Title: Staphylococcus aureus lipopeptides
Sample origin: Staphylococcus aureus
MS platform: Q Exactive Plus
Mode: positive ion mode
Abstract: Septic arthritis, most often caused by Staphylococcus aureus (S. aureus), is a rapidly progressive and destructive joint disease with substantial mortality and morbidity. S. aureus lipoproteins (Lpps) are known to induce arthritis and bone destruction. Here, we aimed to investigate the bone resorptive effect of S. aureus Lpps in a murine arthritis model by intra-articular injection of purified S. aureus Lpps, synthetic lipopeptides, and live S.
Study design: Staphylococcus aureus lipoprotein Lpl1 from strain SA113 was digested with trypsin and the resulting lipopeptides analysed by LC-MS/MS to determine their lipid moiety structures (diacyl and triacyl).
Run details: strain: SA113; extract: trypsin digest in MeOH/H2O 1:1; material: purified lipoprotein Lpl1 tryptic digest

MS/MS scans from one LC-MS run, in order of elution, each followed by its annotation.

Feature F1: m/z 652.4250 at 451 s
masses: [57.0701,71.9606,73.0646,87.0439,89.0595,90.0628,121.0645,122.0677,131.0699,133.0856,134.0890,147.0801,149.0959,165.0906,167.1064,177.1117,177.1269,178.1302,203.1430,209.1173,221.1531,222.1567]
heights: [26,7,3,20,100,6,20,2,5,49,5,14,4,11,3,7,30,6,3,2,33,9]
ann: ["C4H9+",null,null,"C4H7O2+","C4H9O2+",null,"C8H9O+",null,"C6H11O3+","C6H13O3+",null,"C10H11O+","C10H13O+","C10H13O2+",null,"C8H17O4+","C12H17O+",null,null,null,"C14H21O2+",null]
Interpretation: Ion C32H62NO12+, likely [M+NH4]+ of C32H58O12; structure open. Likely class: Benzene and substituted derivatives. Estimated probability 0.96.
Ranked candidates for C32H58O12 [M+NH4]+: CC(C)(C)c1ccc(OCCOCCOCCOCCOCCOCCOCCOCCOCCOCCOCCO)cc1 (in silico) (0.22); other (0.78)

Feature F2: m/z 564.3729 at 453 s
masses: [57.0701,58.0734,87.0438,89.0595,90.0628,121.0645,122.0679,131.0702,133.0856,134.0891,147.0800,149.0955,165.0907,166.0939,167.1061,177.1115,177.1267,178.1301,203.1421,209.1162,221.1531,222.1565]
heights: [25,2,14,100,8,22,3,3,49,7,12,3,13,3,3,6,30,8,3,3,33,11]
ann: ["C4H9+",null,"C4H7O2+","C4H9O2+",null,"C8H9O+",null,null,"C6H13O3+",null,"C10H11O+",null,"C10H13O2+",null,null,"C8H17O4+","C12H17O+",null,null,null,"C14H21O2+",null]
Interpretation: Ion C28H54NO10+, likely [M+NH4]+ of C28H50O10; structure open. Likely class: Benzene and substituted derivatives. Estimated probability 0.96.
Ranked candidates for C28H50O10 [M+NH4]+: CC(C)(C)c1ccc(OCCOCCOCCOCCOCCOCCOCCOCCOCCO)cc1 (in silico) (0.14); other (0.86)

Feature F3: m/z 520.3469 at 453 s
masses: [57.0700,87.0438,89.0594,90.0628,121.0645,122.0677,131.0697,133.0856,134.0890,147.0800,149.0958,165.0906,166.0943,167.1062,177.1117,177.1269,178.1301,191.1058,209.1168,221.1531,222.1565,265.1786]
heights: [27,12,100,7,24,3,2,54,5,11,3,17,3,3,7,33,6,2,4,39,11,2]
ann: ["C4H9+","C4H7O2+","C4H9O2+",null,"C8H9O+",null,null,"C6H13O3+",null,"C10H11O+",null,"C10H13O2+",null,null,"C8H17O4+","C12H17O+",null,null,null,"C14H21O2+",null,null]
Interpretation: Ion C26H50NO9+, likely [M+NH4]+ of C26H46O9; structure open. Estimated probability 0.97.

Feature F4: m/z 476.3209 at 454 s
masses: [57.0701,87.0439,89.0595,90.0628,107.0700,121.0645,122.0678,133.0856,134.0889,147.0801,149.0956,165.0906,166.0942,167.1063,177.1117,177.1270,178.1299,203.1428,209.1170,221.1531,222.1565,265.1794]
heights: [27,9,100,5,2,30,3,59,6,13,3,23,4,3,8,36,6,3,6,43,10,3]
ann: ["C4H9+","C4H7O2+","C4H9O2+",null,null,"C8H9O+",null,"C6H13O3+",null,"C10H11O+",null,"C10H13O2+",null,null,"C8H17O4+","C12H17O+",null,null,"C12H17O3+","C14H21O2+",null,null]
Interpretation: Ion C24H46NO8+, likely [M+NH4]+ of C24H42O8; structure open. Estimated probability 0.96.
Ranked candidates for C24H42O8 [M+NH4]+: CC(C)(C)c1ccc(OCCOCCOCCOCCOCCOCCOCCO)cc1 (in silico) (0.12); CCC(C)c1ccc(OCCOCCOCCOCCOCCOCCOCCO)cc1 (in silico) (0.03); other (0.85)

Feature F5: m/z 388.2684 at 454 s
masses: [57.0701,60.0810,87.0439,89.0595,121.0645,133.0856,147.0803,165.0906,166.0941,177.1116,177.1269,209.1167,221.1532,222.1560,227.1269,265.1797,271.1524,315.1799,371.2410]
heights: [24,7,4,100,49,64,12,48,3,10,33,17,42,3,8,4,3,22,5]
ann: ["C4H9+",null,null,"C4H9O2+","C8H9O+","C6H13O3+","C10H11O+","C10H13O2+",null,"C8H17O4+","C12H17O+","C12H17O3+",null,null,"C12H19O4+",null,null,"C16H27O6+","C20H35O6+"]
Interpretation: Ion C20H38NO6+, likely [M+NH4]+ of C20H34O6; structure open. Estimated probability 0.98.
Ranked candidates for C20H34O6 [M+NH4]+: CC(C)(C)c1ccc(OCCOCCOCCOCCOCCO)cc1 (in silico) (0.16); other (0.84)

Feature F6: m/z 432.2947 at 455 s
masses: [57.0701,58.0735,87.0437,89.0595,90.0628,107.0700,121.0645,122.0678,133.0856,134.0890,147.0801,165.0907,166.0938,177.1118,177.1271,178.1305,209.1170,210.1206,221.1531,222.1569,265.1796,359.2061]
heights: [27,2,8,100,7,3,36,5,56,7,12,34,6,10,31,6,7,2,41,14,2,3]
ann: ["C4H9+",null,"C4H7O2+","C4H9O2+",null,null,"C8H9O+",null,"C6H13O3+",null,"C10H11O+","C10H13O2+",null,"C8H17O4+","C12H17O+",null,"C12H17O3+",null,"C14H21O2+",null,null,null]
Interpretation: Ion C22H42NO7+, likely [M+NH4]+ of C22H38O7; structure open. Estimated probability 0.96.
Ranked candidates for C22H38O7 [M+NH4]+: CC(C)(C)c1ccc(OCCOCCOCCOCCOCCOCCO)cc1 (in silico) (0.13); other (0.87)

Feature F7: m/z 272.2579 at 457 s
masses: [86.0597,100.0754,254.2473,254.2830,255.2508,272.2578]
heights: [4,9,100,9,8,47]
ann: ["C4H8NO+","C5H10NO+","C16H32NO+",null,null,"C16H34NO2+ (precursor)"]
Interpretation: Ion C16H34NO2+, likely [M+H]+ of C16H33NO2; structure open. Estimated probability 0.80.
Ranked candidates for C16H33NO2 [M+H]+: CCCCCCCCCCCCN1CCOC(O)C1 (in silico) (0.11); other (0.89)

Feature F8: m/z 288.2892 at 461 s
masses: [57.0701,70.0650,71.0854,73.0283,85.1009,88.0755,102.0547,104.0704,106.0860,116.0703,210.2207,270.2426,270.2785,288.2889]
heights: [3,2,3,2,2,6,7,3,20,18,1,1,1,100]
ann: ["C4H9+",null,"C5H11+","C3H5O2+","C6H13+",null,null,null,null,null,null,null,null,"C17H38NO2+ (precursor)"]
Interpretation: Composition C17H38NO2+; not identified further. Estimated probability 0.92.

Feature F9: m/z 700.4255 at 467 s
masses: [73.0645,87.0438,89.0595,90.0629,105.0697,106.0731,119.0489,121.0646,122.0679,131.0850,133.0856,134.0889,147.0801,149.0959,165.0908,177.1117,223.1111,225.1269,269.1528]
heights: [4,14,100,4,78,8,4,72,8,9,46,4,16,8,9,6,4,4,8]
ann: [null,"C4H7O2+","C4H9O2+",null,"C8H9+",null,"C8H7O+","C8H9O+",null,"C10H11+","C6H13O3+",null,"C10H11O+","C10H13O+","C10H13O2+","C8H17O4+","C16H15O+",null,"C18H21O2+"]
Interpretation: Ion C36H62NO12+, likely [M+NH4]+ of C36H58O12; structure open. Estimated probability 0.95.

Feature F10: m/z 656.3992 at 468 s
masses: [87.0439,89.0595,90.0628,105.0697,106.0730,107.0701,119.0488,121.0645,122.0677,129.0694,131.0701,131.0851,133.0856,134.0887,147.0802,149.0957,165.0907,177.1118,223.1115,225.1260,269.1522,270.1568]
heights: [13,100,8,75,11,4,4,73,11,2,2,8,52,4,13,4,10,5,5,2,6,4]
ann: ["C4H7O2+","C4H9O2+",null,"C8H9+",null,null,"C8H7O+","C8H9O+",null,null,null,"C10H11+","C6H13O3+",null,"C10H11O+","C10H13O+","C10H13O2+","C8H17O4+","C16H15O+",null,"C18H21O2+",null]
Interpretation: Ion C34H58NO11+, likely [M+NH4]+ of C34H54O11; structure open. Estimated probability 0.96.
Ranked candidates for C34H54O11 [M+NH4]+: CC(c1ccccc1)c1ccc(OCCOCCOCCOCCOCCOCCOCCOCCOCCOCCO)cc1 (in silico) (0.08); CC(c1ccccc1)c1ccccc1OCCOCCOCCOCCOCCOCCOCCOCCOCCOCCO (in silico) (0.03); other (0.89)

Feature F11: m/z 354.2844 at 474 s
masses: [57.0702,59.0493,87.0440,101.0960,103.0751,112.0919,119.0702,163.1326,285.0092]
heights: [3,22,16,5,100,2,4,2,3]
ann: [null,"C3H7O+","C4H7O2+","C6H13O+","C5H11O2+",null,"C5H11O3+",null,null]
Interpretation: Ion C17H40NO6+, likely [M+NH4]+ of C17H36O6; structure open. Likely class: Organooxygen compounds. Estimated probability 0.94.
Ranked candidates for C17H36O6 [M+NH4]+: CCCCOCCOCCOCOCCOCCOCCCC (0.42); other (0.58)

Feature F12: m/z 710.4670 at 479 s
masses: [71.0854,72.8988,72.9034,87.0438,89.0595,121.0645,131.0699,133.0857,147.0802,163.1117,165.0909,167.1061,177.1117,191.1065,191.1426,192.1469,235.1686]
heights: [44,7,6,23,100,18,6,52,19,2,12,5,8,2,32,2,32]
ann: ["C5H11+",null,null,"C4H7O2+","C4H9O2+","C8H9O+","C6H11O3+","C6H13O3+","C10H11O+",null,"C10H13O2+","C10H15O2+","C8H17O4+",null,"C13H19O+",null,"C15H23O2+"]
Interpretation: Ion C35H68NO13+, likely [M+NH4]+ of C35H64O13; structure open. Estimated probability 0.97.
Ranked candidates for C35H64O13 [M+NH4]+: CCC(C)(C)c1ccc(OCCOCCOCCOCCOCCOCCOCCOCCOCCOCCOCCOCCO)cc1 (in silico) (0.19); other (0.81)

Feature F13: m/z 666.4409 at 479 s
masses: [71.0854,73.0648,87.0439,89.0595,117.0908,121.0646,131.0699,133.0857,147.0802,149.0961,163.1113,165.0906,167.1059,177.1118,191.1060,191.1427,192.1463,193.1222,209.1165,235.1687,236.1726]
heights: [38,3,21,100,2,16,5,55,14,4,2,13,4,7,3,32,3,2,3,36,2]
ann: ["C5H11+",null,"C4H7O2+","C4H9O2+",null,"C8H9O+","C6H11O3+","C6H13O3+","C10H11O+",null,null,"C10H13O2+","C10H15O2+","C8H17O4+",null,"C13H19O+",null,null,null,"C15H23O2+",null]
Interpretation: Ion C33H64NO12+, likely [M+NH4]+ of C33H60O12; structure open. Likely class: Benzene and substituted derivatives. Estimated probability 0.98.
Ranked candidates for C33H60O12 [M+NH4]+: CCC(C)(C)c1ccc(OCCOCCOCCOCCOCCOCCOCCOCCOCCOCCOCCO)cc1 (in silico) (0.19); other (0.81)

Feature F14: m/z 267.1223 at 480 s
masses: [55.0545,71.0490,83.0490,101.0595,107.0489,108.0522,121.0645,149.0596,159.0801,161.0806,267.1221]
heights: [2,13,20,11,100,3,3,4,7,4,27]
ann: ["C4H7+","C4H7O+","C5H7O+","C5H9O2+","C7H7O+",null,"C8H9O+","C9H9O2+",null,null,"C14H19O5+ (precursor)"]
Interpretation: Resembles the [M+H-H2O]+ spectrum of Phomopsolid B (CC=C(C)C(=O)OC1C=CC(=O)OC1C=CC(O)C(C)O, m/z 279.1227); the precursor differs by -C. 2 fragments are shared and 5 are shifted. That gives C14H19O5+. The formula is firmer than the structure.

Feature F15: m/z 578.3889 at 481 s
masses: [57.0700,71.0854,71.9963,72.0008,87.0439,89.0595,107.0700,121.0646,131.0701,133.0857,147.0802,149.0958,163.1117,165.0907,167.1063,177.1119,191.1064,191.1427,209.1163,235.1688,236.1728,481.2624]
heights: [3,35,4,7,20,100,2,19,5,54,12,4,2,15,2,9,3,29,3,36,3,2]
ann: ["C4H9+","C5H11+",null,null,"C4H7O2+","C4H9O2+","C4H11O3+","C8H9O+","C6H11O3+","C6H13O3+","C10H11O+","C10H13O+","C11H15O+","C10H13O2+",null,"C8H17O4+","C12H15O2+","C13H19O+","C12H17O3+","C15H23O2+",null,null]
Interpretation: Level 3: related to the [M+NH4]+ ion of Nonoxynol-9, CCCCCCCCCc1ccc(OCCOCCOCCOCCOCCOCCOCCOCCOCCO)cc1, with -C4H8 (-56.0626 Da). 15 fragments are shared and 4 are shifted. Formula C29H52O10, [M+NH4]+. The formula is firmer than the structure.

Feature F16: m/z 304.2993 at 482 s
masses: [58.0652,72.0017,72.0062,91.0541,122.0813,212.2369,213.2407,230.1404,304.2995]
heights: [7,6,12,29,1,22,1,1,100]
ann: ["C3H8N+",null,null,"C7H7+",null,"C14H30N+",null,null,"C21H38N+ (precursor)"]
Interpretation: [M]+ of C21H38N: Benzododecinium, CCCCCCCCCCCC[N+](C)(C)Cc1ccccc1, or an isomer much like it. Likely class: Benzene and substituted derivatives. Estimated probability 0.93.
Ranked candidates for C21H38N [M]+: Benzododecinium, CCCCCCCCCCCC[N+](C)(C)Cc1ccccc1 (0.93); other (0.07)

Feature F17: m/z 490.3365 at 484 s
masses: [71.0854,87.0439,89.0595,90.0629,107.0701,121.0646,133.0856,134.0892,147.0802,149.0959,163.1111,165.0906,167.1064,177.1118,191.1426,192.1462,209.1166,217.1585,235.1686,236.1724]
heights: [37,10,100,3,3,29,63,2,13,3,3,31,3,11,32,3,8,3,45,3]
ann: ["C5H11+","C4H7O2+","C4H9O2+",null,null,"C8H9O+","C6H13O3+",null,"C10H11O+",null,null,"C10H13O2+",null,"C8H17O4+","C13H19O+",null,"C12H17O3+",null,"C15H23O2+",null]
Interpretation: Ion C25H48NO8+, likely [M+NH4]+ of C25H44O8; structure open. Estimated probability 0.96.
Ranked candidates for C25H44O8 [M+NH4]+: CCC(C)(C)c1ccc(OCCOCCOCCOCCOCCOCCOCCO)cc1 (in silico) (0.12); other (0.88)

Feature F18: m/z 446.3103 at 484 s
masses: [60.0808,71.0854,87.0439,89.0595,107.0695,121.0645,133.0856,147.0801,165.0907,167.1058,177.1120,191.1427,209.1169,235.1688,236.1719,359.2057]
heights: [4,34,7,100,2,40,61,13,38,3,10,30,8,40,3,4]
ann: [null,"C5H11+","C4H7O2+","C4H9O2+",null,"C8H9O+","C6H13O3+","C10H11O+","C10H13O2+",null,"C8H17O4+","C13H19O+","C12H17O3+","C15H23O2+",null,"C18H31O7+"]
Interpretation: Ion C23H44NO7+, likely [M+NH4]+ of C23H40O7; structure open. Likely class: Benzene and substituted derivatives. Estimated probability 0.98.

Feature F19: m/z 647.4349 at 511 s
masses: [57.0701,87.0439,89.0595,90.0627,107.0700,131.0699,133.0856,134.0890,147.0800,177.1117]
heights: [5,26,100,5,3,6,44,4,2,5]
ann: ["C4H9+","C4H7O2+","C4H9O2+",null,null,"C6H11O3+","C6H13O3+",null,null,"C8H17O4+"]
Interpretation: Composition C34H63O11+; not identified further. Estimated probability 0.93.

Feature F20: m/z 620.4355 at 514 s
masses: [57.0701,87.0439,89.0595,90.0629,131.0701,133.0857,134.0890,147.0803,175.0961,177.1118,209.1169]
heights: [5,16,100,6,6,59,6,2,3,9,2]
ann: ["C4H9+","C4H7O2+","C4H9O2+",null,"C6H11O3+","C6H13O3+",null,null,null,"C8H17O4+",null]
Interpretation: Ion C32H62NO10+, likely [M+NH4]+ of C32H58O10; structure open. Estimated probability 0.94.
Ranked candidates for C32H58O10 [M+NH4]+: Igepal CA, CC(C)(C)CC(C)(C)c1ccc(OCCOCCOCCOCCOCCOCCOCCOCCOCCO)cc1 (0.48); CCCCCCCCc1ccc(OCCOCCOCCOCCOCCOCCOCCOCCOCCO)cc1 (0.10); other (0.42)

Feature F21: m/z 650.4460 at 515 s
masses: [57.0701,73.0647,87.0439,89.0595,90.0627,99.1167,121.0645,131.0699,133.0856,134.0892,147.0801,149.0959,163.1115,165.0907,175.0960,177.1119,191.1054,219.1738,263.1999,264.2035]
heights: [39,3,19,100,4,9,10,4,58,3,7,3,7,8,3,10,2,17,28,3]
ann: ["C4H9+","C4H9O+","C4H7O2+","C4H9O2+",null,null,"C8H9O+","C6H11O3+","C6H13O3+",null,"C10H11O+","C10H13O+","C11H15O+","C10H13O2+","C8H15O4+","C8H17O4+","C12H15O2+",null,"C17H27O2+",null]
Interpretation: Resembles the [M+NH4]+ spectrum of Nonoxynol-9 (CCCCCCCCCc1ccc(OCCOCCOCCOCCOCCOCCOCCOCCOCCO)cc1, m/z 634.4525); the precursor differs by +O. (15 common, 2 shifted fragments) That gives C33H60O11 ([M+NH4]+). The scaffold is a hypothesis.

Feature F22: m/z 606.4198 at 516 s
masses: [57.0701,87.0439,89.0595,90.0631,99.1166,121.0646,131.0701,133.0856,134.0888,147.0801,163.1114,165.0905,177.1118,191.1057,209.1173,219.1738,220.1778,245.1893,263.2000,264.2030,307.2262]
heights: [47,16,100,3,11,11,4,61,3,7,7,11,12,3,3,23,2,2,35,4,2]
ann: ["C4H9+","C4H7O2+","C4H9O2+",null,null,"C8H9O+","C6H11O3+","C6H13O3+",null,"C10H11O+","C11H15O+","C10H13O2+","C8H17O4+","C12H15O2+","C12H17O3+","C15H23O+",null,"C17H25O+","C17H27O2+",null,"C19H31O3+"]
Interpretation: Level 3: related to the [M+NH4]+ ion of Nonoxynol-9, CCCCCCCCCc1ccc(OCCOCCOCCOCCOCCOCCOCCOCCOCCO)cc1, with -C2H4 (-28.0313 Da). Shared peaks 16, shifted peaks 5. Likely C31H56O10, observed as [M+NH4]+. Treat the relationship as a lead only.

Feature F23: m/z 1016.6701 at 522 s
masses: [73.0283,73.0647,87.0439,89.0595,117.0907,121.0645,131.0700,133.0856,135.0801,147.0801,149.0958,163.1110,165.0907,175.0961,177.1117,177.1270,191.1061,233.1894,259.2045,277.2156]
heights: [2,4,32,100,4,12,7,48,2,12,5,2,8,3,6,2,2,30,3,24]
ann: [null,"C4H9O+","C4H7O2+","C4H9O2+","C6H13O2+","C8H9O+","C6H11O3+","C6H13O3+",null,"C10H11O+","C10H13O+",null,"C10H13O2+",null,"C8H17O4+",null,null,"C16H25O+",null,"C18H29O2+"]
Interpretation: Ion C50H98NO19+, likely [M+NH4]+ of C50H94O19; structure open. Likely class: Benzene and substituted derivatives. Estimated probability 0.90.
Ranked candidates for C50H94O19 [M+NH4]+: CC(C)(C)CC(C)(C)c1ccc(OCCOCCOCCOCCOCCOCCOCCOCCOCCOCCOCCOCCOCCOCCOCCOCCOCCOCCO)cc1 (0.48); CCCCCCCCc1ccc(OCCOCCOCCOCCOCCOCCOCCOCCOCCOCCOCCOCCOCCOCCOCCOCCOCCOCCO)cc1 (0.21); other (0.31)

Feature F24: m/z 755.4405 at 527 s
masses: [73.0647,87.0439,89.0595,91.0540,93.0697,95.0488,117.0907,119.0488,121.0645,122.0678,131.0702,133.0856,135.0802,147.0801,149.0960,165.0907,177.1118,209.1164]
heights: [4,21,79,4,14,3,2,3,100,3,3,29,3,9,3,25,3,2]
ann: [null,"C4H7O2+","C4H9O2+",null,"C7H9+",null,null,null,"C8H9O+",null,null,"C6H13O3+",null,"C10H11O+",null,"C10H13O2+",null,null]
Interpretation: Composition C36H67O16+; not identified further. Likely class: Phenol ethers. Estimated probability 0.91.

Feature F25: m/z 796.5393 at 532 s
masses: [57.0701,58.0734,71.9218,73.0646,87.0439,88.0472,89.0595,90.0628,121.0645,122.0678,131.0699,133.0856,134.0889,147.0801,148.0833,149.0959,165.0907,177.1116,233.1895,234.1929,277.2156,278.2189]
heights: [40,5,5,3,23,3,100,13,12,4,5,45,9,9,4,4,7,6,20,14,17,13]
ann: ["C4H9+",null,null,null,"C4H7O2+",null,"C4H9O2+",null,"C8H9O+",null,"C6H11O3+","C6H13O3+",null,"C10H11O+",null,null,"C10H13O2+","C8H17O4+","C16H25O+",null,"C18H29O2+",null]
Interpretation: Ion C40H78NO14+, likely [M+NH4]+ of C40H74O14; structure open. Likely class: Benzene and substituted derivatives. Estimated probability 0.95.
Ranked candidates for C40H74O14 [M+NH4]+: Triton X-100.13, CC(C)(C)CC(C)(C)c1ccc(OCCOCCOCCOCCOCCOCCOCCOCCOCCOCCOCCOCCOCCO)cc1 (0.48); CCCCCCCCc1ccc(OCCOCCOCCOCCOCCOCCOCCOCCOCCOCCOCCOCCOCCO)cc1 (0.15); other (0.37)
